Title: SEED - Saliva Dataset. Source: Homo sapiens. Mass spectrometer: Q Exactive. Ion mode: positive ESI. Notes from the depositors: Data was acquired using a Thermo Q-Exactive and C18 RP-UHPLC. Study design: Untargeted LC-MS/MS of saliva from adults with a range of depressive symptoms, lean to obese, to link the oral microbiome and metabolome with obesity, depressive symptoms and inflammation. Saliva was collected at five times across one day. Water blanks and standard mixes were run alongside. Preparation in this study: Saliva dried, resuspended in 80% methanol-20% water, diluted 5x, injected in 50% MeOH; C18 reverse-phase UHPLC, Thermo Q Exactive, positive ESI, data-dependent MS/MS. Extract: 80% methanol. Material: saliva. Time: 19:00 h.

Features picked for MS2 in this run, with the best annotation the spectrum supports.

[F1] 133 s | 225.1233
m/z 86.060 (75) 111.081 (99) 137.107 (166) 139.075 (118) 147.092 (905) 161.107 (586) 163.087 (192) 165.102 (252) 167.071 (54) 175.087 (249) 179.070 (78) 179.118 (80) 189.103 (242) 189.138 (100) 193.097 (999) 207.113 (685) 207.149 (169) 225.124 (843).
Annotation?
Likely formula C11H16N2O3 ([M+H]+, ion C11H17N2O3+).
Annotated peaks: m/z 225.124 C11H17N2O3+ (precursor) | m/z 207.113 C11H15N2O2+ (loss of H2O) | m/z 193.097 C10H13N2O2+ (loss of CH4O) | m/z 189.103 C11H13N2O+ (loss of 2 H2O) | m/z 179.118 C10H15N2O+ (loss of CH2O2) | m/z 179.070 C10H11O3+ (loss of CH6N2) | m/z 175.087 C10H11N2O+ (loss of CH6O2) | m/z 167.071 C9H11O3+ (loss of C2H6N2) | m/z 165.102 C9H13N2O+ (loss of C2H4O2) | m/z 163.087 C9H11N2O+ (loss of C2H6O2) | m/z 161.107 C10H13N2+ (loss of CH2O2 + H2O) | m/z 147.092 C9H11N2+ (loss of C2H6O3) | m/z 139.075 C8H11O2+ (loss of C3H6N2O) | m/z 137.107 C8H13N2+ (loss of C3H4O3) | m/z 111.081 C7H11O+ | m/z 86.060 C4H8NO+

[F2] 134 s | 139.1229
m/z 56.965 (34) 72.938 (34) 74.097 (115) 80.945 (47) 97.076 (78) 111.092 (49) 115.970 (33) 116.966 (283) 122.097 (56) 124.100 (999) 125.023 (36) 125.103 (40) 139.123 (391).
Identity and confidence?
The ion is C8H15N2+.
Annotated peaks: m/z 139.123 C8H15N2+ (precursor) | m/z 122.097 C8H12N+ (loss of NH3) | m/z 111.092 C6H11N2+ (loss of C2H4) | m/z 97.076 C5H9N2+ (loss of C3H6) | m/z 74.097 C4H12N+ (loss of C4H3N)

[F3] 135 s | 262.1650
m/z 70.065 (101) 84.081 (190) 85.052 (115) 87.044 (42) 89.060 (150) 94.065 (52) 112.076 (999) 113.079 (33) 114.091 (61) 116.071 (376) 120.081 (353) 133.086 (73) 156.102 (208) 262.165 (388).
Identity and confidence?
The ion is C12H24NO5+.
Annotated peaks: m/z 262.165 C12H24NO5+ (precursor) | m/z 156.102 C8H14NO2+ | m/z 133.086 C6H13O3+ | m/z 120.081 C8H10N+ | m/z 116.071 C5H10NO2+ | m/z 114.091 C6H12NO+ | m/z 112.076 C6H10NO+ | m/z 94.065 C6H8N+ | m/z 89.060 C4H9O2+ | m/z 87.044 C4H7O2+ | m/z 84.081 C5H10N+ | m/z 70.065 C4H8N+

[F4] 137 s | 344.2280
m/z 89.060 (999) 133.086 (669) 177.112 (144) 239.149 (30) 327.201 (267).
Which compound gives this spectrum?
heptaethylene glycol, OCCOCCOCCOCCOCCOCCOCCO; C14H30O8, [M+NH4]+. No standard was run.
Candidates for C14H30O8 [M+NH4]+, with the chance of each: heptaethylene glycol, OCCOCCOCCOCCOCCOCCOCCO 0.96 | none of these 0.04
Annotated peaks: m/z 327.201 C14H31O8+ (loss of NH3) | m/z 177.112 C8H17O4+ from *CCOCCOCCOCCO | m/z 133.086 C6H13O3+ from *CCOCCOCCO | m/z 89.060 C4H9O2+ from *CCOCCO

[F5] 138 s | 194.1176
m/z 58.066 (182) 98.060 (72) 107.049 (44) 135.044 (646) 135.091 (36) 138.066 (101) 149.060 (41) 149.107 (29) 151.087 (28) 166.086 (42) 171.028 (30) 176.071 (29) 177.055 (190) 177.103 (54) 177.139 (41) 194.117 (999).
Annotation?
Likely formula C11H15NO2 ([M+H]+, ion C11H16NO2+).
Annotated peaks: m/z 194.117 C11H16NO2+ (precursor) | m/z 166.086 C9H12NO2+ (loss of C2H4) | m/z 149.060 C9H9O2+ (loss of C2H7N) | m/z 135.044 C8H7O2+ (loss of C3H9N) | m/z 107.049 C7H7O+ (loss of C4H9NO) | m/z 98.060 C5H8NO+ (loss of C6H8O) | m/z 58.066 C3H8N+

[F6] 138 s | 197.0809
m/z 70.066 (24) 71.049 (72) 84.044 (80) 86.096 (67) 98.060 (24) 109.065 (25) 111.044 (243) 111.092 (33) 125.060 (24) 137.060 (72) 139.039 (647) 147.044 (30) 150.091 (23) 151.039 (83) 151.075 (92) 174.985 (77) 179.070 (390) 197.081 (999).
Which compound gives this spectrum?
Level 4: C10H12O4 | [M+H]+.
Annotated peaks: m/z 197.081 C10H13O4+ (precursor) | m/z 179.070 C10H11O3+ (loss of H2O) | m/z 151.075 C9H11O2+ (loss of CH2O2) | m/z 151.039 C8H7O3+ (loss of C2H6O) | m/z 147.044 C9H7O2+ (loss of CH6O2) | m/z 139.039 C7H7O3+ (loss of C3H6O) | m/z 137.060 C8H9O2+ (loss of C2H4O2) | m/z 111.044 C6H7O2+ (loss of C4H6O2) | m/z 71.049 C4H7O+

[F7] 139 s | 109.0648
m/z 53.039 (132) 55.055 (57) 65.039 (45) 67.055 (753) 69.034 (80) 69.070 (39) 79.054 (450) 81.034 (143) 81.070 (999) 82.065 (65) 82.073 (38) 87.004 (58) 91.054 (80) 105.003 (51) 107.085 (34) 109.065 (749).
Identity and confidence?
Likely formula C7H8O ([M+H]+, ion C7H9O+).
Annotated peaks: m/z 109.065 C7H9O+ (precursor) | m/z 91.054 C7H7+ (loss of H2O) | m/z 81.070 C6H9+ (loss of CO) | m/z 81.034 C5H5O+ (loss of C2H4) | m/z 79.054 C6H7+ (loss of CH2O) | m/z 69.034 C4H5O+ (loss of C3H4) | m/z 67.055 C5H7+ (loss of C2H2O) | m/z 65.039 C5H5+ (loss of C2H4O) | m/z 55.055 C4H7+ (loss of C3H2O) | m/z 53.039 C4H5+ (loss of C3H4O)

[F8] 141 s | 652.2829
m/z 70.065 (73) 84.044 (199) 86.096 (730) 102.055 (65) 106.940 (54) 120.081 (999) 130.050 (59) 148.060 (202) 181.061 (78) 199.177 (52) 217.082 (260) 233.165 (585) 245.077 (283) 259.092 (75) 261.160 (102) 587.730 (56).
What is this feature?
Likely formula C29H41N5O12 ([M+H]+, ion C29H42N5O12+). Class: Polypeptides.
Candidates for C29H41N5O12 [M+H]+, with the chance of each: CCC(C)C(NC(=O)C(N)Cc1ccccc1)C(=O)NC(CC(=O)O)C(=O)NC(CCC(=O)O)C(=O)NC(CCC(=O)O)C(=O)O (in silico) 0.15 | CC(C)CC(NC(=O)C(N)Cc1ccccc1)C(=O)NC(CC(=O)O)C(=O)NC(CCC(=O)O)C(=O)NC(CCC(=O)O)C(=O)O (in silico) 0.06 | none of these 0.79
Annotated peaks: m/z 261.160 C15H21N2O2+ | m/z 259.092 C10H15N2O6+ | m/z 245.077 C9H13N2O6+ | m/z 233.165 C14H21N2O+ | m/z 217.082 C8H13N2O5+ | m/z 181.061 C8H9N2O3+ | m/z 148.060 C5H10NO4+ | m/z 130.050 C5H8NO3+ | m/z 120.081 C8H10N+ | m/z 102.055 C4H8NO2+ | m/z 86.096 C5H12N+ | m/z 84.044 C4H6NO+ | m/z 70.065 C4H8N+

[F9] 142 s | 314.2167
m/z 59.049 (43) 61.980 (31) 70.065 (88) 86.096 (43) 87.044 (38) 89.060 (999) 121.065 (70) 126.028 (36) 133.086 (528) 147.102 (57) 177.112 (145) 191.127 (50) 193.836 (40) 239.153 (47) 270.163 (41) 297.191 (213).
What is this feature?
Likely formula C13H28O7 ([M+NH4]+, ion C13H32NO7+). Class: Organooxygen compounds.
Candidates for C13H28O7 [M+NH4]+, with the chance of each: hexaethylene glycol monomethyl ether, COCCOCCOCCOCCOCCOCCO 0.30 | OCCCOCCOCCOCCOCCOCCO 0.25 | CC(O)COCCOCCOCCOCCOCCO 0.07 | none of these 0.38
Annotated peaks: m/z 297.191 C13H29O7+ (loss of NH3) | m/z 147.102 C7H15O3+ | m/z 133.086 C6H13O3+ | m/z 121.065 C8H9O+ | m/z 89.060 C4H9O2+ | m/z 59.049 C3H7O+

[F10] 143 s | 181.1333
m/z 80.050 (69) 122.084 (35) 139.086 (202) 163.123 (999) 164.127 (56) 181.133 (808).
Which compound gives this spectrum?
Likely formula C10H16N2O ([M+H]+, ion C10H17N2O+).
Annotated peaks: m/z 181.133 C10H17N2O+ (precursor) | m/z 163.123 C10H15N2+ (loss of H2O) | m/z 139.086 C7H11N2O+ (loss of C3H6) | m/z 80.050 C5H6N+

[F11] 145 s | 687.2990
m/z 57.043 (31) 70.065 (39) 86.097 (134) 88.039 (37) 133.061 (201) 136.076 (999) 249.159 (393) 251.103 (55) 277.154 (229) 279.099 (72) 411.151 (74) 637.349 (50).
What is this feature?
Likely formula C32H42N6O11 ([M+H]+, ion C32H43N6O11+).
Candidates for C32H42N6O11 [M+H]+, with the chance of each: CC(C)CC(NC(=O)C(N)Cc1ccc(O)cc1)C(=O)NC(Cc1ccc(O)cc1)C(=O)NC(CC(=O)O)C(=O)NC(CC(N)=O)C(=O)O 0.30 | CCC(C)C(NC(=O)C(N)Cc1ccc(O)cc1)C(=O)NC(Cc1ccc(O)cc1)C(=O)NC(CC(=O)O)C(=O)NC(CC(N)=O)C(=O)O (in silico) 0.05 | none of these 0.65
Annotated peaks: m/z 411.151 C17H23N4O8+ | m/z 277.154 C15H21N2O3+ | m/z 249.159 C14H21N2O2+ | m/z 136.076 C8H10NO+ | m/z 133.061 C4H9N2O3+ | m/z 86.097 C5H12N+

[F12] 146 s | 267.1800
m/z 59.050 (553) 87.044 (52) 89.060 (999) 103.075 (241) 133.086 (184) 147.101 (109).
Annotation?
The ion is C12H27O6+. Class: Organooxygen compounds.
Annotated peaks: m/z 147.101 C7H15O3+ | m/z 133.086 C6H13O3+ | m/z 103.075 C5H11O2+ | m/z 89.060 C4H9O2+ | m/z 87.044 C4H7O2+ | m/z 59.050 C3H7O+

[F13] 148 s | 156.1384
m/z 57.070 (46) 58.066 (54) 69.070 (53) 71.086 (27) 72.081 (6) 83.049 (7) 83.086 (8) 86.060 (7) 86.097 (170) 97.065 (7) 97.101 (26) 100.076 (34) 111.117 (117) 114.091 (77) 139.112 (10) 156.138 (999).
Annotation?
The ion is C9H18NO+.
Annotated peaks: m/z 156.138 C9H18NO+ (precursor) | m/z 139.112 C9H15O+ (loss of NH3) | m/z 114.091 C6H12NO+ (loss of C3H6) | m/z 111.117 C8H15+ (loss of CH3NO) | m/z 100.076 C5H10NO+ (loss of C4H8) | m/z 97.101 C7H13+ (loss of C2H5NO) | m/z 86.097 C5H12N+ (loss of C4H6O) | m/z 83.086 C6H11+ (loss of C3H7NO) | m/z 71.086 C5H11+ (loss of C4H7NO) | m/z 69.070 C5H9+ (loss of C4H9NO) | m/z 58.066 C3H8N+ (loss of C6H10O) | m/z 57.070 C4H9+ (loss of C5H9NO)

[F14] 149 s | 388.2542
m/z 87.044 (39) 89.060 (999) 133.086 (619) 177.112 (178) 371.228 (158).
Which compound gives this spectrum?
Octaethylene glycol, OCCOCCOCCOCCOCCOCCOCCOCCO; C16H34O9, [M+NH4]+. No standard was run.
Candidates for C16H34O9 [M+NH4]+, with the chance of each: Octaethylene glycol, OCCOCCOCCOCCOCCOCCOCCOCCO 0.90 | none of these 0.10
Annotated peaks: m/z 371.228 C16H35O9+ (loss of NH3) | m/z 177.112 C8H17O4+ from *CCOCCOCCOCCO | m/z 133.086 C6H13O3+ from *CCOCCOCCO | m/z 89.060 C4H9O2+ from *CCOCCO

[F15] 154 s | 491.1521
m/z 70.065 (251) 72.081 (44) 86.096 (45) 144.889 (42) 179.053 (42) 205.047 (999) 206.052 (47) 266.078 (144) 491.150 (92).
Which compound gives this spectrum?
No annotation.

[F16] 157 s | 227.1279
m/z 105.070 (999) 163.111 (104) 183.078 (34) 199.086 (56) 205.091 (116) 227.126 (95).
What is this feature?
The ion is C12H19O4+.
Annotated peaks: m/z 227.126 C12H19O4+ (precursor) | m/z 163.111 C11H15O+ (loss of CH2O2 + H2O) | m/z 105.070 C8H9+

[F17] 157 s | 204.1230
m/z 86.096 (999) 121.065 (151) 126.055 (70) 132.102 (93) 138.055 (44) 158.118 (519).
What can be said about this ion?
The ion is C9H18NO4+.
Annotated peaks: m/z 158.118 C8H16NO2+ (loss of CH2O2) | m/z 138.055 C7H8NO2+ (loss of C2H10O2) | m/z 132.102 C6H14NO2+ (loss of C3H4O2) | m/z 126.055 C6H8NO2+ (loss of C3H10O2) | m/z 121.065 C8H9O+ (loss of CH9NO3) | m/z 86.096 C5H12N+

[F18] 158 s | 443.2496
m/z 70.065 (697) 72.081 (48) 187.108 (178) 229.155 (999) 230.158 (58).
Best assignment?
Likely formula C20H34N4O7 ([M+H]+, ion C20H35N4O7+).
Candidates for C20H34N4O7 [M+H]+, with the chance of each: CC(C)CC(NC(=O)C1CCCN1C(=O)C(NC(=O)C(N)CC(=O)O)C(C)C)C(=O)O (in silico) 0.07 | CCC(C)C(NC(=O)C1CCCN1C(=O)C(NC(=O)C(N)CC(=O)O)C(C)C)C(=O)O (in silico) 0.04 | none of these 0.89
Annotated peaks: m/z 229.155 C11H21N2O3+ | m/z 187.108 C8H15N2O3+ | m/z 72.081 C4H10N+ | m/z 70.065 C4H8N+

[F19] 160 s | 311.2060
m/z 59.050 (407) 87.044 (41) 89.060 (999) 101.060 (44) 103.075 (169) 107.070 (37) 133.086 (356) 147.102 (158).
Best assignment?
Likely formula C14H30O7 ([M+H]+, ion C14H31O7+).
Candidates for C14H30O7 [M+H]+, with the chance of each: CC(O)COC(C)COCCOCCOCCOCCO (in silico) 0.08 | CC(CO)OCC(C)OCCOCCOCCOCCO (in silico) 0.07 | CC(O)COCCOCCOCCOCCOCC(C)O (in silico) 0.03 | none of these 0.82
Annotated peaks: m/z 147.102 C7H15O3+ | m/z 133.086 C6H13O3+ | m/z 103.075 C5H11O2+ | m/z 101.060 C5H9O2+ | m/z 89.060 C4H9O2+ | m/z 87.044 C4H7O2+ | m/z 59.050 C3H7O+

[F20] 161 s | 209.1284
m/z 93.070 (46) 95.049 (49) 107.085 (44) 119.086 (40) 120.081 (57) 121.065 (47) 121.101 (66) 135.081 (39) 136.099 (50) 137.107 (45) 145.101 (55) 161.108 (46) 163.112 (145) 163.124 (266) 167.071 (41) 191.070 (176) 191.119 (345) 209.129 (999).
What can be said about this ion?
The ion is C11H17N2O2+.
Annotated peaks: m/z 209.129 C11H17N2O2+ (precursor) | m/z 191.119 C11H15N2O+ (loss of H2O) | m/z 163.124 C10H15N2+ (loss of CH2O2) | m/z 161.108 C10H13N2+ (loss of CH4O2) | m/z 137.107 C8H13N2+ (loss of C3H4O2) | m/z 136.099 C8H12N2+• | m/z 135.081 C9H11O+ (loss of C2H6N2O) | m/z 121.101 C9H13+ (loss of C2H4N2O2) | m/z 121.065 C8H9O+ (loss of C3H8N2O) | m/z 120.081 C8H10N+ (loss of C3H7NO2) | m/z 119.086 C9H11+ (loss of C2H6N2O2) | m/z 107.085 C8H11+ | m/z 95.049 C6H7O+ | m/z 93.070 C7H9+

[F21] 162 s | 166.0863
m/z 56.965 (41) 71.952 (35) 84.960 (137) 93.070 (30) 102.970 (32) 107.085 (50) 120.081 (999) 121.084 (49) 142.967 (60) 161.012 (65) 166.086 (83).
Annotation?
Likely formula C9H11NO2 ([M+H]+, ion C9H12NO2+).
Candidates for C9H11NO2 [M+H]+, with the chance of each: Phenylalanine, NC(Cc1ccccc1)C(=O)O 0.32 | none of these 0.68
Annotated peaks: m/z 166.086 C9H12NO2+ (precursor) | m/z 120.081 C8H10N+ (loss of CH2O2) | m/z 107.085 C8H11+ (loss of CHNO2)

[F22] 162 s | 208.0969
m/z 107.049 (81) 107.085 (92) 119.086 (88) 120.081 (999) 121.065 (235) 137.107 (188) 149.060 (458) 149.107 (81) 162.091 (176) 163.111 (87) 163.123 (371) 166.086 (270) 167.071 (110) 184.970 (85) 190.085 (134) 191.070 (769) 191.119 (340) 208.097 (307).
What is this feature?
Likely formula C11H13NO3 ([M+H]+, ion C11H14NO3+).
Candidates for C11H13NO3 [M+H]+, with the chance of each: N-acetylphenylalanine, CC(=O)NC(Cc1ccccc1)C(=O)O 0.10 | none of these 0.90
Annotated peaks: m/z 208.097 C11H14NO3+ (precursor) | m/z 191.070 C11H11O3+ (loss of NH3) | m/z 167.071 C9H11O3+ (loss of C2H3N) | m/z 166.086 C9H12NO2+ (loss of C2H2O) | m/z 162.091 C10H12NO+ (loss of CH2O2) | m/z 149.060 C9H9O2+ (loss of C2H5NO) | m/z 121.065 C8H9O+ (loss of C3H5NO2) | m/z 120.081 C8H10N+ (loss of C3H4O3) | m/z 119.086 C9H11+ (loss of C2H3NO3) | m/z 107.085 C8H11+ | m/z 107.049 C7H7O+

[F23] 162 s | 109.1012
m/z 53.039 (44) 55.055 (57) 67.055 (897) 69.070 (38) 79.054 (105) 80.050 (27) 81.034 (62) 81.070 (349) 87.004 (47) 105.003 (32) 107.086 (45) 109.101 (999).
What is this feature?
The ion is C8H13+. May be an in-source fragment.
Annotated peaks: m/z 109.101 C8H13+ (precursor) | m/z 81.070 C6H9+ (loss of C2H4) | m/z 79.054 C6H7+ (loss of C2H6) | m/z 69.070 C5H9+ (loss of C3H4) | m/z 67.055 C5H7+ (loss of C3H6) | m/z 55.055 C4H7+ (loss of C4H6) | m/z 53.039 C4H5+ (loss of C4H8)

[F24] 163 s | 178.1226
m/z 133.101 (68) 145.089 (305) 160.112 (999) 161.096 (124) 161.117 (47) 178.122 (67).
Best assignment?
The ion is C11H16NO+.
Annotated peaks: m/z 178.122 C11H16NO+ (precursor) | m/z 161.096 C11H13O+ (loss of NH3) | m/z 160.112 C11H14N+ (loss of H2O) | m/z 145.089 C10H11N+• | m/z 133.101 C10H13+ (loss of CH3NO)

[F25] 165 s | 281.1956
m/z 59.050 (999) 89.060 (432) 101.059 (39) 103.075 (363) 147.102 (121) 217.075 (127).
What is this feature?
Likely formula C13H28O6 ([M+H]+, ion C13H29O6+).
Annotated peaks: m/z 147.102 C7H15O3+ | m/z 103.075 C5H11O2+ | m/z 89.060 C4H9O2+ | m/z 59.050 C3H7O+

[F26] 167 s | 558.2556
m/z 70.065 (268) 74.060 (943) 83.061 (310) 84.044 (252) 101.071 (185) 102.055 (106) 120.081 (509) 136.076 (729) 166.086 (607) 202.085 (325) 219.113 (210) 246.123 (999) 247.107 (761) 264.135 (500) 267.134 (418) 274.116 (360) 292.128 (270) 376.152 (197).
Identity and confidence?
Likely formula C27H35N5O8 ([M+H]+, ion C27H36N5O8+).
Candidates for C27H35N5O8 [M+H]+, with the chance of each: CC(O)C(NC(=O)C(Cc1ccc(O)cc1)NC(=O)C(N)CCC(N)=O)C(=O)NC(Cc1ccccc1)C(=O)O (in silico) 0.21 | none of these 0.79
Annotated peaks: m/z 292.128 C14H18N3O4+ | m/z 274.116 C11H18N2O6+• | m/z 267.134 C13H19N2O4+ | m/z 264.135 C13H18N3O3+ | m/z 247.107 C13H15N2O3+ | m/z 246.123 C13H16N3O2+ | m/z 219.113 C12H15N2O2+ | m/z 202.085 C10H10N4O+• | m/z 166.086 C9H12NO2+ | m/z 136.076 C8H10NO+ | m/z 120.081 C8H10N+ | m/z 102.055 C4H8NO2+ | m/z 101.071 C4H9N2O+ | m/z 84.044 C4H6NO+ | m/z 83.061 C4H7N2+ | m/z 74.060 C3H8NO+ | m/z 70.065 C4H8N+

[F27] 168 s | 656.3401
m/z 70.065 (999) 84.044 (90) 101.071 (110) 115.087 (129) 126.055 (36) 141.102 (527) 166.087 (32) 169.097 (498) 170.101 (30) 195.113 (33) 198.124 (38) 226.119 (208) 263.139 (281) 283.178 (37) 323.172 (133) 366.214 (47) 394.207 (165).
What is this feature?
Likely formula C32H45N7O8 ([M+H]+, ion C32H46N7O8+).
Candidates for C32H45N7O8 [M+H]+, with the chance of each: CC(N)C(=O)N1CCCC1C(=O)N1CCCC1C(=O)NC(CCC(N)=O)C(=O)N1CCCC1C(=O)NC(Cc1ccccc1)C(=O)O (in silico) 0.22 | none of these 0.78
Annotated peaks: m/z 394.207 C18H28N5O5+ | m/z 323.172 C15H23N4O4+ | m/z 263.139 C14H19N2O3+ | m/z 226.119 C10H16N3O3+ | m/z 169.097 C8H13N2O2+ | m/z 141.102 C7H13N2O+ | m/z 115.087 C5H11N2O+ | m/z 101.071 C4H9N2O+ | m/z 84.044 C4H6NO+ | m/z 70.065 C4H8N+

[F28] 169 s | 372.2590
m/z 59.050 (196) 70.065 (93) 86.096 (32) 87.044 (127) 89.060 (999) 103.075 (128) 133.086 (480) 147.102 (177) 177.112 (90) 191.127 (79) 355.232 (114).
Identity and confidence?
Likely formula C16H34O8 ([M+NH4]+, ion C16H38NO8+).
Candidates for C16H34O8 [M+NH4]+, with the chance of each: COCCOCCOCCOCCOCCOCCOCCOC 0.08 | CC(O)COC(C)COCCOCCOCCOCCOCCO (in silico) 0.06 | OCCCOCCOCCOCCOCCOCCOCCCO 0.04 | none of these 0.82
Annotated peaks: m/z 355.232 C16H35O8+ (loss of NH3) | m/z 191.127 C9H19O4+ | m/z 177.112 C8H17O4+ | m/z 147.102 C7H15O3+ | m/z 133.086 C6H13O3+ | m/z 103.075 C5H11O2+ | m/z 89.060 C4H9O2+ | m/z 87.044 C4H7O2+ | m/z 59.050 C3H7O+

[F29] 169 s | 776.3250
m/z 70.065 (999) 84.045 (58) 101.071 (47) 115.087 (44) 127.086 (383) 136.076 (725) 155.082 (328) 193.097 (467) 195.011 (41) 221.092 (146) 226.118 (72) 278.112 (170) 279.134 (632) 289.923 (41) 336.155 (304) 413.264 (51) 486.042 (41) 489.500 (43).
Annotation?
Likely formula C38H45N7O11 ([M+H]+, ion C38H46N7O11+). Class: Polypeptides.
Candidates for C38H45N7O11 [M+H]+, with the chance of each: NCC(=O)NC(Cc1ccc(O)cc1)C(=O)NCC(=O)NC(Cc1ccc(O)cc1)C(=O)NCC(=O)N1CCCC1C(=O)NC(Cc1ccc(O)cc1)C(=O)O (in silico) 0.18 | none of these 0.82
Annotated peaks: m/z 413.264 C21H37N2O6+ | m/z 226.118 C10H16N3O3+ | m/z 221.092 C11H13N2O3+ | m/z 193.097 C10H13N2O2+ | m/z 155.082 C7H11N2O2+ | m/z 136.076 C8H10NO+ | m/z 127.086 C6H11N2O+ | m/z 115.087 C5H11N2O+ | m/z 101.071 C4H9N2O+ | m/z 84.045 C4H6NO+ | m/z 70.065 C4H8N+
